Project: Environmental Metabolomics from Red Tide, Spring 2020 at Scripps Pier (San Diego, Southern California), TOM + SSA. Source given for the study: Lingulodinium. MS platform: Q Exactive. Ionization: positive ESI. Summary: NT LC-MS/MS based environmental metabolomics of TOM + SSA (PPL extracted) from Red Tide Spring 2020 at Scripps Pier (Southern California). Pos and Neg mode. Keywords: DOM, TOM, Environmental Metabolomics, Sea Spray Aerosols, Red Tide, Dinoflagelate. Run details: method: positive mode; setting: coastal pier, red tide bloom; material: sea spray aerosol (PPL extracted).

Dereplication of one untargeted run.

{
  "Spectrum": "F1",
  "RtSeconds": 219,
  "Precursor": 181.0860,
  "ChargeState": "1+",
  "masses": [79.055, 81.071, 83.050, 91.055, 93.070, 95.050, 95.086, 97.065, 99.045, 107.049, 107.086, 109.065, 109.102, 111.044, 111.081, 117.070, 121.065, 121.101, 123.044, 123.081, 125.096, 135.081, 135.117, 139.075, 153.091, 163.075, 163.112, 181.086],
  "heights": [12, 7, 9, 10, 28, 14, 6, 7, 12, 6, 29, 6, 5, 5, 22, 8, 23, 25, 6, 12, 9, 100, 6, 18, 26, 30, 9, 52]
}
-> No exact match. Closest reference: 3,4-dihydroxyphenylglycol, OCC(O)c1ccc(O)c(O)c1 ([M+H-H2O]+ 153.0546), shifted by +28.0313 (+C2H4). That gives C10H13O3+. The formula is firmer than the structure.
Annotated peaks: m/z 79.055 C6H7+ (loss of C4H6O3) | m/z 81.071 C6H9+ (loss of C4H4O3) | m/z 83.050 C5H7O+ (loss of C5H6O2) | m/z 93.070 C7H9+ (loss of C3H4O3) | m/z 95.050 C6H7O+ (loss of C4H6O2) | m/z 97.065 C6H9O+ (loss of C4H4O2) | m/z 107.049 C7H7O+ (loss of C3H6O2) | m/z 107.086 C8H11+ (loss of C2H2O3) | m/z 109.102 C8H13+ (loss of C2O3) | m/z 111.044 C6H7O2+ (loss of C4H6O) | m/z 111.081 C7H11O+ (loss of C3H2O2) | m/z 121.065 C8H9O+ (loss of C2H4O2) | m/z 123.044 C7H7O2+ (loss of C3H6O) | m/z 125.096 C8H13O+ (loss of C2O2) | m/z 135.081 C9H11O+ (loss of CH2O2) | m/z 139.075 C8H11O2+ (loss of C2H2O) | m/z 153.091 C9H13O2+ (loss of CO) | m/z 163.075 C10H11O2+ (loss of H2O) | m/z 181.086 C10H13O3+ (precursor)

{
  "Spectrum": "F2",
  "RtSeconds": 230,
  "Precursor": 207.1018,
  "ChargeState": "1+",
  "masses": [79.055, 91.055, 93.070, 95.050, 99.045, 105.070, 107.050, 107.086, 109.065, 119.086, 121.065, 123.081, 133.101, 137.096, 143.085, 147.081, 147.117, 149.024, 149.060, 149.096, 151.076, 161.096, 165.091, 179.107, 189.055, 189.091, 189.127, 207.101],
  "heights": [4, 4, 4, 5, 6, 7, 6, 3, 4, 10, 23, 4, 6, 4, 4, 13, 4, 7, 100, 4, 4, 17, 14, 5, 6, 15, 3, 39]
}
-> Composition C12H15O3+; not identified further. Confidence 0.99.
Annotated peaks: m/z 79.055 C6H7+ (loss of C6H8O3) | m/z 91.055 C7H7+ (loss of C5H8O3) | m/z 93.070 C7H9+ (loss of C5H6O3) | m/z 95.050 C6H7O+ (loss of C6H8O2) | m/z 99.045 C5H7O2+ (loss of C7H8O) | m/z 105.070 C8H9+ (loss of C4H6O3) | m/z 107.050 C7H7O+ (loss of C5H8O2) | m/z 109.065 C7H9O+ (loss of C5H6O2) | m/z 119.086 C9H11+ (loss of C3H4O3) | m/z 121.065 C8H9O+ (loss of C4H6O2) | m/z 133.101 C10H13+ (loss of C2H2O3) | m/z 137.096 C9H13O+ (loss of C3H2O2) | m/z 143.085 C11H11+ (loss of CH2O2 + H2O) | m/z 147.081 C10H11O+ (loss of C2H4O2) | m/z 149.024 C8H5O3+ (loss of C4H10) | m/z 149.060 C9H9O2+ (loss of C3H6O) | m/z 161.096 C11H13O+ (loss of CH2O2) | m/z 165.091 C10H13O2+ (loss of C2H2O) | m/z 179.107 C11H15O2+ (loss of CO) | m/z 189.091 C12H13O2+ (loss of H2O) | m/z 207.101 C12H15O3+ (precursor)

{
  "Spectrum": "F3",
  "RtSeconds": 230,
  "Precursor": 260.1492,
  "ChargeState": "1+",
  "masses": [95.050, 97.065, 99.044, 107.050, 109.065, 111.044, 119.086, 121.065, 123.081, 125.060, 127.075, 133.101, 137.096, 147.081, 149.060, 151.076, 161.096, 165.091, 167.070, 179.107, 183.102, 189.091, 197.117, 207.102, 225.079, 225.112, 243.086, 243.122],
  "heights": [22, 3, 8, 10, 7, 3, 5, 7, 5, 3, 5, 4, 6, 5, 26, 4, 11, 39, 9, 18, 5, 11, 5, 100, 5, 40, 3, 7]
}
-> Composition C12H22NO5+; not identified further. Confidence 1.00.
Annotated peaks: m/z 95.050 C6H7O+ (loss of C6H15NO4) | m/z 99.044 C5H7O2+ (loss of C7H15NO3) | m/z 107.050 C7H7O+ (loss of C5H15NO4) | m/z 109.065 C7H9O+ (loss of C5H13NO4) | m/z 119.086 C9H11+ (loss of C3H11NO5) | m/z 121.065 C8H9O+ (loss of C4H13NO4) | m/z 127.075 C7H11O2+ (loss of C5H11NO3) | m/z 137.096 C9H13O+ (loss of C3H9NO4) | m/z 147.081 C10H11O+ (loss of C2H11NO4) | m/z 149.060 C9H9O2+ (loss of C3H13NO3) | m/z 161.096 C11H13O+ (loss of CH9NO4) | m/z 165.091 C10H13O2+ (loss of C2H9NO3) | m/z 167.070 C9H11O3+ (loss of C3H11NO2) | m/z 179.107 C11H15O2+ (loss of CH7NO3) | m/z 183.102 C10H15O3+ (loss of C2H7NO2) | m/z 189.091 C12H13O2+ (loss of H9NO3) | m/z 197.117 C11H17O3+ (loss of CH5NO2) | m/z 207.102 C12H15O3+ (loss of 2 H2O + NH3) | m/z 225.112 C12H17O4+ (loss of H2O + NH3) | m/z 243.122 C12H19O5+ (loss of NH3)

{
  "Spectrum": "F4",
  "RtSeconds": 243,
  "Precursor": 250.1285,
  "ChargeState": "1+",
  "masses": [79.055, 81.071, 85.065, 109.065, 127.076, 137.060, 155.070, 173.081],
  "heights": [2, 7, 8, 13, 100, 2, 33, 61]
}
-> Ion C10H20NO6+, likely [M+NH4]+ of C10H16O6; structure open. Likely class: Carboxylic acids and derivatives. Confidence 0.98.
Annotated peaks: m/z 81.071 C6H9+ (loss of C4H11NO6) | m/z 85.065 C5H9O+ (loss of C5H11NO5) | m/z 109.065 C7H9O+ (loss of C3H11NO5) | m/z 127.076 C7H11O2+ (loss of C3H9NO4) | m/z 155.070 C8H11O3+ (loss of C2H9NO3) | m/z 173.081 C8H13O4+ (loss of C2H7NO2)
Possible structures for C10H16O6 [M+NH4]+ (probability): 4-acetyloxyoctanedioic acid, CC(=O)OC(CCCC(=O)O)CCC(=O)O (0.10) | something else (0.90)

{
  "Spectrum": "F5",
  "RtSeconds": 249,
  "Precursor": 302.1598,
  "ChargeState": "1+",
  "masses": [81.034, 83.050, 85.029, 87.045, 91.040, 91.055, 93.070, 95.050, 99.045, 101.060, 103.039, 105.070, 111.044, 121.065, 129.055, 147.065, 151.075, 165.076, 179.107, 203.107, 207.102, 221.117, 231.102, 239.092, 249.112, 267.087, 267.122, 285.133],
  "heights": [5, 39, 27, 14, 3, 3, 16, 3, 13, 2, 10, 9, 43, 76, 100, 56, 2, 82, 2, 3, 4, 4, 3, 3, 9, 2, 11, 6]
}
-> Ion C14H24NO6+, likely [M+NH4]+ of C14H20O6; structure open. Confidence 0.96.
Annotated peaks: m/z 81.034 C5H5O+ | m/z 83.050 C5H7O+ | m/z 85.029 C4H5O2+ | m/z 87.045 C4H7O2+ | m/z 93.070 C7H9+ | m/z 99.045 C5H7O2+ | m/z 103.039 C4H7O3+ (loss of C10H17NO3) | m/z 105.070 C8H9+ (loss of C6H15NO6) | m/z 111.044 C6H7O2+ (loss of C8H17NO4) | m/z 121.065 C8H9O+ (loss of C6H15NO5) | m/z 129.055 C6H9O3+ (loss of C8H15NO3) | m/z 147.065 C6H11O4+ (loss of C8H13NO2) | m/z 165.076 C6H13O5+ (loss of C8H11NO) | m/z 221.117 C13H17O3+ (loss of CH7NO3) | m/z 249.112 C14H17O4+ (loss of 2 H2O + NH3)

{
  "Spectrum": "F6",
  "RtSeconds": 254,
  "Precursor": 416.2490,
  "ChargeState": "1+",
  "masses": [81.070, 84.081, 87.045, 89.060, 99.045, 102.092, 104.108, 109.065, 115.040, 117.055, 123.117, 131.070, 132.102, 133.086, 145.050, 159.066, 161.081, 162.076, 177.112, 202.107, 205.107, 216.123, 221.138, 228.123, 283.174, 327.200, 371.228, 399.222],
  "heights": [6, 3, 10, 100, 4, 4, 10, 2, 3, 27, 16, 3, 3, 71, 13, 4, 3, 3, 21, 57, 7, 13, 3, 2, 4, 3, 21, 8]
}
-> Composition C17H38NO10+; not identified further. Confidence 0.96.
Annotated peaks: m/z 81.070 C6H9+ | m/z 87.045 C4H7O2+ | m/z 89.060 C4H9O2+ | m/z 99.045 C5H7O2+ | m/z 117.055 C5H9O3+ | m/z 123.117 C9H15+ | m/z 133.086 C6H13O3+ | m/z 145.050 C6H9O4+ | m/z 177.112 C8H17O4+ | m/z 202.107 C9H16NO4+ | m/z 205.107 C9H17O5+ | m/z 216.123 C10H18NO4+ | m/z 371.228 C16H35O9+ (loss of CH3NO)

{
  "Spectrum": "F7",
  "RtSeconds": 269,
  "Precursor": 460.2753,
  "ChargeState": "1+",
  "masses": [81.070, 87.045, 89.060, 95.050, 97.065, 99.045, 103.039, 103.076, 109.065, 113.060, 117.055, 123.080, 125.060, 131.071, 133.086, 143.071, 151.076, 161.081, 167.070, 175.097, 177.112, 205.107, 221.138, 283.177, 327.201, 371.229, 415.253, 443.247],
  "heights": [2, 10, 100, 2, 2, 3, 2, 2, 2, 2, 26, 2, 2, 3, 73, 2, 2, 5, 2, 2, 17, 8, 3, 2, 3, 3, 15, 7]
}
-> Ion C19H42NO11+, likely [M+NH4]+ of C19H38O11; structure open. Confidence 0.93.
Annotated peaks: m/z 87.045 C4H7O2+ | m/z 89.060 C4H9O2+ | m/z 117.055 C5H9O3+ | m/z 133.086 C6H13O3+ | m/z 161.081 C7H13O4+ | m/z 177.112 C8H17O4+ | m/z 205.107 C9H17O5+
Possible structures for C19H38O11 [M+NH4]+ (probability): O=COCCOCCOCCOCCOCCOCCOCCOCCOCCO (in silico) (0.18) | O=C(O)CCOCCOCCOCCOCCOCCOCCOCCOCCO (0.12) | something else (0.70)

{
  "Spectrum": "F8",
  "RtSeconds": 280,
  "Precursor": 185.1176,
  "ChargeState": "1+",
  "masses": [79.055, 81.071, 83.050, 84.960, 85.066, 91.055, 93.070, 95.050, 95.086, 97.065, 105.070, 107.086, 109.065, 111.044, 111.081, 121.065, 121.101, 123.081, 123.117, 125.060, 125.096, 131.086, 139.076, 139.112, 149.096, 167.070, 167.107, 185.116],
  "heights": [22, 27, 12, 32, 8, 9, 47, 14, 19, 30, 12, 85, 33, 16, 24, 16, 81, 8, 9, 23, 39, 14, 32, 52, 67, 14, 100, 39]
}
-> Ion C10H17O3+, likely [M+H]+ of C10H16O3; structure open. Confidence 0.91.
Annotated peaks: m/z 79.055 C6H7+ (loss of C4H10O3) | m/z 81.071 C6H9+ (loss of C4H8O3) | m/z 83.050 C5H7O+ (loss of C5H10O2) | m/z 85.066 C5H9O+ (loss of C5H8O2) | m/z 91.055 C7H7+ (loss of C3H10O3) | m/z 93.070 C7H9+ (loss of C3H8O3) | m/z 95.050 C6H7O+ (loss of C4H10O2) | m/z 95.086 C7H11+ (loss of C3H6O3) | m/z 97.065 C6H9O+ (loss of C4H8O2) | m/z 105.070 C8H9+ (loss of C2H8O3) | m/z 107.086 C8H11+ (loss of C2H6O3) | m/z 109.065 C7H9O+ (loss of C3H8O2) | m/z 111.044 C6H7O2+ (loss of C4H10O) | m/z 111.081 C7H11O+ (loss of C3H6O2) | m/z 121.065 C8H9O+ (loss of C2H8O2) | m/z 123.117 C9H15+ (loss of CH2O3) | m/z 125.060 C7H9O2+ (loss of C3H8O) | m/z 125.096 C8H13O+ (loss of C2H4O2) | m/z 131.086 C10H11+ (loss of 3 H2O) | m/z 139.076 C8H11O2+ (loss of C2H6O) | m/z 139.112 C9H15O+ (loss of CH2O2) | m/z 149.096 C10H13O+ (loss of 2 H2O) | m/z 167.107 C10H15O2+ (loss of H2O) | m/z 185.116 C10H17O3+ (precursor)
Possible structures for C10H16O3 [M+H]+ (probability): 3-isopropenyl-6-oxoheptanoic acid, C=C(C)C(CCC(C)=O)CC(=O)O (0.16) | CC(=O)CCCCC1CCC(=O)O1 (in silico) (0.08) | something else (0.76)

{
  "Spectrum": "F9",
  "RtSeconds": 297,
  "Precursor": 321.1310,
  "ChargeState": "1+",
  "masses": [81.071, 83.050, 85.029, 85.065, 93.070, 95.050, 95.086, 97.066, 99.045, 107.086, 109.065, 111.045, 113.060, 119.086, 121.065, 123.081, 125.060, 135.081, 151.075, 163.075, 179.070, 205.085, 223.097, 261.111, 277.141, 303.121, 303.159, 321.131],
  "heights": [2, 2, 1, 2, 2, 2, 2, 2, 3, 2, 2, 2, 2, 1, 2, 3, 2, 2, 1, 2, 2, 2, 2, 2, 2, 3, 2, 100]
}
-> Ion C15H22NaO6+, likely [M+Na]+ of C15H22O6; structure open. Confidence 0.98.
Annotated peaks: m/z 81.071 C6H9+ | m/z 83.050 C5H7O+ | m/z 85.029 C4H5O2+ | m/z 85.065 C5H9O+ | m/z 93.070 C7H9+ | m/z 95.050 C6H7O+ | m/z 95.086 C7H11+ | m/z 97.066 C6H9O+ | m/z 99.045 C5H7O2+ | m/z 107.086 C8H11+ | m/z 109.065 C7H9O+ | m/z 111.045 C6H7O2+ | m/z 113.060 C6H9O2+ | m/z 119.086 C9H11+ | m/z 121.065 C8H9O+ | m/z 125.060 C7H9O2+ (loss of C8H13NaO4) | m/z 135.081 C9H11O+ (loss of C6H11NaO5) | m/z 151.075 C9H11O2+ (loss of C6H11NaO4) | m/z 163.075 C10H11O2+ (loss of C5H11NaO4) | m/z 205.085 C10H14NaO3+ (loss of C5H8O3) | m/z 223.097 C12H15O4+ (loss of C3H7NaO2) | m/z 261.111 C13H18NaO4+ (loss of C2H4O2) | m/z 277.141 C14H22NaO4+ (loss of CO2) | m/z 303.121 C15H20NaO5+ (loss of H2O) | m/z 321.131 C15H22NaO6+ (precursor)
Possible structures for C15H22O6 [M+Na]+ (probability): Pseudo-anisatin, CC1CC(O)C2(O)C13CC(=O)OCC2(C)C(C)(O)C(=O)C3 (0.06) | CC1C(=O)OC2OC3(C)CCC4C(C)C(O)CC1C24OO3 (0.04) | something else (0.90)

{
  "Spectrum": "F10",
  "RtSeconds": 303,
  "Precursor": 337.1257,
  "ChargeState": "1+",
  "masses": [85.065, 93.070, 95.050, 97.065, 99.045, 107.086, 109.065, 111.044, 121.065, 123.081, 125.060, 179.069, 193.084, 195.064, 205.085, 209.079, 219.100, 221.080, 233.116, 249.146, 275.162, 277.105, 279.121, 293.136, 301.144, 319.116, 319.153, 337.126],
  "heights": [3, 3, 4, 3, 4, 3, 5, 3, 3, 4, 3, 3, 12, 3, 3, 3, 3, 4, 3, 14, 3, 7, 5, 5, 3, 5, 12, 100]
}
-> Composition C15H22NaO7+; not identified further. Another ion of the same compound would help confirm this. Confidence 0.97.
Annotated peaks: m/z 85.065 C5H9O+ | m/z 93.070 C7H9+ | m/z 95.050 C6H7O+ | m/z 97.065 C6H9O+ | m/z 99.045 C5H7O2+ | m/z 107.086 C8H11+ | m/z 109.065 C7H9O+ | m/z 111.044 C6H7O2+ | m/z 121.065 C8H9O+ | m/z 125.060 C7H9O2+ | m/z 193.084 C9H14NaO3+ (loss of C6H8O4) | m/z 195.064 C8H12NaO4+ (loss of C7H10O3) | m/z 205.085 C10H14NaO3+ (loss of C5H8O4) | m/z 209.079 C9H14NaO4+ (loss of C6H8O3) | m/z 219.100 C11H16NaO3+ (loss of C4H6O4) | m/z 221.080 C10H14NaO4+ (loss of C5H8O3) | m/z 233.116 C12H18NaO3+ (loss of C3H4O4) | m/z 249.146 C13H22NaO3+ (loss of C2O4) | m/z 277.105 C13H18NaO5+ (loss of C2H4O2) | m/z 279.121 C13H20NaO5+ (loss of C2H2O2) | m/z 293.136 C14H22NaO5+ (loss of CO2) | m/z 319.116 C15H20NaO6+ (loss of H2O) | m/z 337.126 C15H22NaO7+ (precursor)

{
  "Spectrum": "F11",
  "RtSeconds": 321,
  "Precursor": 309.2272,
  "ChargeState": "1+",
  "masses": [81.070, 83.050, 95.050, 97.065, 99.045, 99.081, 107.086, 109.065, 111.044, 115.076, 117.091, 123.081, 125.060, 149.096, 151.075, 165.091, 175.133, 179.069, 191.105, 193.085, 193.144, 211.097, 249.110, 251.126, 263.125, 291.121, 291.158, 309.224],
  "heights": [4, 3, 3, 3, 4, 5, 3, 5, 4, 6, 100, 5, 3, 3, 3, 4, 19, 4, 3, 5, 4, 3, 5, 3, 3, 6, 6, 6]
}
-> Ion C15H33O6+, likely [M+H]+ of C15H32O6; structure open. Confidence 0.95.
Annotated peaks: m/z 99.045 C5H7O2+ | m/z 99.081 C6H11O+ | m/z 109.065 C7H9O+ | m/z 115.076 C6H11O2+ (loss of C9H22O4) | m/z 117.091 C6H13O2+ (loss of C9H20O4) | m/z 175.133 C9H19O3+ (loss of C6H14O3)
Possible structures for C15H32O6 [M+H]+ (probability): OCCCOCCCOCCCOCCCOCCCO (0.09) | PPG (5), CC(O)COC(C)COC(C)COC(C)COC(C)CO (0.05) | something else (0.86)

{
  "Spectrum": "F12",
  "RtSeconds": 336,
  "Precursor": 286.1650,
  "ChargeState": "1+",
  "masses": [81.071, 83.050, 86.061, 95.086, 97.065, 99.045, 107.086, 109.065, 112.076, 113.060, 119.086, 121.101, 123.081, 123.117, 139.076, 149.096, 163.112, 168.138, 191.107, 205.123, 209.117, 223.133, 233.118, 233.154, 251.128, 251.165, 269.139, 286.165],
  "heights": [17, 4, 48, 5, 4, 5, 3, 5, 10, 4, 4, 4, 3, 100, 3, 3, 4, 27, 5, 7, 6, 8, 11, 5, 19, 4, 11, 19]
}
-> Composition C14H24NO5+; not identified further. Confidence 0.99.
Annotated peaks: m/z 81.071 C6H9+ | m/z 86.061 C4H8NO+ | m/z 95.086 C7H11+ (loss of C7H13NO5) | m/z 99.045 C5H7O2+ (loss of C9H17NO3) | m/z 109.065 C7H9O+ (loss of C7H15NO4) | m/z 112.076 C6H10NO+ (loss of C8H14O4) | m/z 123.117 C9H15+ (loss of C5H9NO5) | m/z 163.112 C11H15O+ (loss of C3H9NO4) | m/z 168.138 C10H18NO+ (loss of C4H6O4) | m/z 191.107 C12H15O2+ (loss of C2H9NO3) | m/z 205.123 C13H17O2+ (loss of CH7NO3) | m/z 209.117 C12H17O3+ (loss of C2H7NO2) | m/z 223.133 C13H19O3+ (loss of CH5NO2) | m/z 233.118 C14H17O3+ (loss of 2 H2O + NH3) | m/z 251.128 C14H19O4+ (loss of H2O + NH3) | m/z 269.139 C14H21O5+ (loss of NH3) | m/z 286.165 C14H24NO5+ (precursor)
